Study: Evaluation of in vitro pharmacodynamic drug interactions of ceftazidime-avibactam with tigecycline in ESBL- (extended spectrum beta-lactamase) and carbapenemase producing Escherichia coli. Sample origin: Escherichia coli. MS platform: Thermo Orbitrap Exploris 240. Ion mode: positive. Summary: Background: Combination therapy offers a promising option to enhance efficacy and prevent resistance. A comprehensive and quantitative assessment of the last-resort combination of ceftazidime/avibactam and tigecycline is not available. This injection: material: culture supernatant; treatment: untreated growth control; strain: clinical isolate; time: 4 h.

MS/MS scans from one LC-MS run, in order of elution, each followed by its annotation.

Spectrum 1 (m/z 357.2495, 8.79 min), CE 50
56.050 [3] | 70.065 [48] [C4H8N+] | 72.081 [13] [C4H10N+] | 84.044 [17] [C4H6NO+] | 84.081 [93] [C5H10N+]
86.097 [5] [C5H12N+] | 101.107 [2] | 129.102 [100] [C6H13N2O+] | 130.086 [6] [C6H12NO2+] | 139.087 [4]
147.112 [7] [C6H15N2O2+] | 183.149 [10] [C10H19N2O+ loss of C7H14N2O3] | 222.125 [6] | 223.108 [2] | 240.134 [13] [C11H18N3O3+ loss of C6H15NO]
258.146 [6]
Assignment: Likely formula C17H32N4O4 ([M+H]+, ion C17H33N4O4+). Estimated probability 0.99.

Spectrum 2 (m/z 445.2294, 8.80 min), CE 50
60.044 [5] [C2H6NO+] | 70.065 [100] [C4H8N+] | 80.084 [5] | 84.081 [6] [C5H10N+] | 86.097 [14] [C5H12N+]
94.897 [4] | 173.129 [5] [C8H17N2O2+] | 245.112 [24] [C10H17N2O5+]
Assignment: Likely formula C19H32N4O8 ([M+H]+, ion C19H33N4O8+). Estimated probability 0.99.

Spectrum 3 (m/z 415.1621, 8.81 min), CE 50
56.934 [7] | 70.065 [38] [C4H8N+] | 72.081 [5] [C4H10N+] | 86.096 [8] [C5H12N+] | 112.896 [6]
121.925 [7] | 169.059 [13] [C5H10N2NaO3+] | 222.121 [100] [C9H17N3NaO2+ loss of C6H11NO4S] | 222.147 [8] | 250.116 [11] [C10H17N3NaO3+ loss of C5H11NO3S]
267.144 [7] | 268.126 [31] [C10H19N3NaO4+ loss of C5H9NO2S] | 307.175 [9] | 309.118 [7] | 324.139 [6]
351.163 [78] [C14H24N4NaO5+ loss of CH4OS] | 371.240 [8] | 415.160 [21] [C15H28N4NaO6S+ precursor]
Assignment: Likely formula C15H28N4O6S ([M+Na]+, ion C15H28N4NaO6S+). Class: Polypeptides. Estimated probability 0.97.

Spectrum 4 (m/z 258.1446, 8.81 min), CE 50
70.065 [100] [C4H8N+ loss of C7H12N2O4] | 71.068 [6] | 72.081 [6] [C4H10N+ loss of C7H10N2O4] | 84.081 [21] [C5H10N+ loss of C6H10N2O4] | 96.081 [9] [C6H10N+ loss of C5H10N2O4]
120.137 [5] | 141.102 [9] [C7H13N2O+ loss of C4H7NO3] | 241.155 [9]
Assignment: Likely formula C11H19N3O4 ([M+H]+, ion C11H20N3O4+). Class: Carboxylic acids and derivatives. Estimated probability 0.77.
Chance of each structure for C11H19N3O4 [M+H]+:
- Pro-Ala-Ala, CC(NC(=O)C(C)NC(=O)C1CCCN1)C(=O)O, p=34%
- other, p=66%

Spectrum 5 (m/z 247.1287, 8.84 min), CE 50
69.070 [2] | 70.029 [29] [C3H4NO+ loss of C7H15NO4] | 70.065 [3] | 74.024 [38] [C2H4NO2+ loss of C8H15NO3] | 86.096 [100] [C5H12N+ loss of C5H7NO5]
88.039 [5] [C3H6NO2+ loss of C7H13NO3] | 132.102 [18] [C6H14NO2+ loss of C4H5NO3] | 155.118 [5] [C8H15N2O+ loss of C2H4O4] | 201.123 [16] [C9H17N2O3+ loss of CH2O2]
Assignment: Likely formula C10H18N2O5 ([M+H]+, ion C10H19N2O5+). Estimated probability 0.99.
Chance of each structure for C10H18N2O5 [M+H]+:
- beta-Aspartylleucine, CC(C)CC(NC(=O)CC(N)C(=O)O)C(=O)O, p=43%
- Asp-Ile, CCC(C)C(NC(=O)C(N)CC(=O)O)C(=O)O, p=3%
- other, p=54%

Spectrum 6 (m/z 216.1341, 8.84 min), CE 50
55.054 [6] [C4H7+ loss of C5H11N3O3] | 70.065 [55] [C4H8N+ loss of C5H10N2O3] | 71.068 [29] | 82.065 [100] [C5H8N+ loss of C4H10N2O3] | 99.055 [18] [C4H7N2O+ loss of C5H11NO2]
125.107 [9] [C7H13N2+ loss of C2H5NO3] | 153.102 [32] [C8H13N2O+ loss of CH5NO2] | 181.096 [21] [C9H13N2O2+ loss of H2O + NH3] | 216.137 [5]
Assignment: Ion formula C9H18N3O3+; adduct and structure open. Class: Carboxylic acids and derivatives. Estimated probability 0.99.

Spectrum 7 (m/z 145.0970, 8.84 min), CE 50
54.033 [3] | 56.049 [94] [C3H6N+ loss of C3H7NO2] | 57.033 [5] [C3H5O+ loss of C3H8N2O] | 64.992 [4] | 82.065 [12] [C5H8N+ loss of CH5NO2]
100.076 [100] [C5H10NO+ loss of CH3NO] | 145.097 [34] [C6H13N2O2+ precursor]
Assignment: Ion formula C6H13N2O2+; adduct and structure open. Estimated probability 1.00.

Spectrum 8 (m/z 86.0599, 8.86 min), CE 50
41.039 [31] [C3H5+ loss of CH3NO] | 42.034 [4] [C2H4N+ loss of C2H4O] | 43.054 [26] [C3H7+ loss of HNCO] | 44.049 [100] [C2H6N+ loss of C2H2O] | 57.057 [7]
58.065 [18] [C3H8N+ loss of CO] | 68.049 [35] [C4H6N+ loss of H2O] | 69.034 [3] | 69.070 [30] | 86.060 [43] [C4H8NO+ precursor]
Assignment: Ion formula C4H8NO+; adduct and structure open. May be an in-source fragment. Estimated probability 0.99.

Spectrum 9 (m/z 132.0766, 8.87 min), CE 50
41.038 [4] | 43.029 [9] | 43.054 [2] | 44.049 [86] | 58.065 [4] [C3H8N+ loss of CH2N2O2]
68.049 [48] | 69.070 [3] | 86.060 [100] | 86.096 [62] | 87.055 [4] [C3H7N2O+ loss of CH3NO]
90.055 [82] [C3H8NO2+ loss of CH2N2] | 132.077 [50] [C4H10N3O2+ precursor]
Assignment: Tentative: Creatine (C4H9N3O2, [M+H]+), CN(CC(=O)O)C(=N)N, or a close isomer. (Organic acids and derivatives / Carboxylic acids and derivatives)

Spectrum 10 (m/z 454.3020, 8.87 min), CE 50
70.065 [100] [C4H8N+] | 84.081 [14] [C5H10N+] | 86.060 [2] | 86.096 [7] [C5H12N+] | 98.060 [2]
129.102 [6] [C6H13N2O+] | 130.086 [5] [C6H12NO2+] | 147.113 [9] [C6H15N2O2+] | 183.149 [10] [C10H19N2O+] | 211.145 [3]
226.155 [4] [C11H20N3O2+] | 244.165 [24] [C11H22N3O3+] | 341.219 [6] [C16H29N4O4+ loss of C6H11NO]
Assignment: Likely formula C22H39N5O5 ([M+H]+, ion C22H40N5O5+). Class: Polypeptides. Estimated probability 1.00.
Chance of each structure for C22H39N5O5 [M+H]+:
- CCC(C)C(N)C(=O)N1CCCC1C(=O)N1CCCC1C(=O)NC(CCCCN)C(=O)O (in silico), p=20%
- other, p=80%

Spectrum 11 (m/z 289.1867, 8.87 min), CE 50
55.054 [9] [C4H7+] | 56.050 [8] [C3H6N+] | 70.065 [13] [C4H8N+] | 72.081 [83] [C4H10N+] | 82.066 [8] [C5H8N+]
84.081 [100] [C5H10N+] | 100.076 [9] [C5H10NO+ loss of C7H15N3O3] | 115.086 [8] [C5H11N2O+ loss of C7H14N2O3] | 127.087 [25] [C6H11N2O+ loss of C6H14N2O3] | 129.102 [19] [C6H13N2O+ loss of C6H12N2O3]
130.086 [24] [C6H12NO2+ loss of C6H13N3O2] | 138.908 [6] | 147.113 [29] [C6H15N2O2+ loss of C6H10N2O2] | 162.193 [6] | 238.143 [7]
245.744 [7] | 246.181 [9] [C11H24N3O3+ loss of HNCO]
Assignment: Likely formula C12H24N4O4 ([M+H]+, ion C12H25N4O4+). Class: Carboxylic acids and derivatives. Estimated probability 0.99.
Chance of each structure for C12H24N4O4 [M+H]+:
- CC(C)C(NC(N)=O)C(=O)NC(CCCCN)C(=O)O (in silico), p=15%
- other, p=85%

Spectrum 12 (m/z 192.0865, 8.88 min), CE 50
56.050 [44] [C3H6N+ loss of C4H8O5] | 57.033 [57] [C3H5O+ loss of C4H9NO4] | 88.039 [44] [C3H6NO2+ loss of C4H8O3] | 146.081 [100] [C6H12NO3+ loss of CH2O2]
Assignment: Likely formula C7H13NO5 ([M+H]+, ion C7H14NO5+). Class: Carboxylic acids and derivatives. Estimated probability 0.97.
Chance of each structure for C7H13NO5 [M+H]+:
- CC1(C(=O)O)NC(CO)(CO)CO1, p=34%
- other, p=66%
